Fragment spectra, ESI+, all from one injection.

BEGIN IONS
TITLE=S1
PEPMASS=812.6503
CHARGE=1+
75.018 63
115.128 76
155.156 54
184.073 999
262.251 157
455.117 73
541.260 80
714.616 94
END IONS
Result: The ion is best explained as C47H91NO7P+.
Peaks: 184.073 C5H15NO4P+; 262.251 C18H32N+

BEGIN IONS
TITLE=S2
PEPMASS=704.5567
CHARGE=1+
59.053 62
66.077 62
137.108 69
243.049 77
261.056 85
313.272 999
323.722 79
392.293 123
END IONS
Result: Composition C39H79NO7P+; not identified further. Class: Glycerophospholipids. Estimated probability 0.99.
Peaks: 313.272 C19H37O3+

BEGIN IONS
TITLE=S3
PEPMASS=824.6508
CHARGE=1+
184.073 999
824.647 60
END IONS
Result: ether phosphatidylcholine; PC O-40:4; C48H90NO7P; [M+H]+. Sum composition; the individual chains are not resolved.
Peaks: 184.073 C5H15NO4P+; 824.647 C48H91NO7P+ (precursor)

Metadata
Sample origin: Homo sapiens
Mass spectrometer: Thermo Q Exactive Orbitrap
Strain: CWR22res
Material: prostate cancer cells
Extract: butanol-methanol 1:1
Genotype: empty vector control
Sample: condition: CWR22res_EV; chromatography: Reversed phase; Acquity CSH C18 (100 x 2.1mm, 1.7um)
Title: THEM6-mediated lipid remodelling sustains stress resistance in cancer (Part 3)
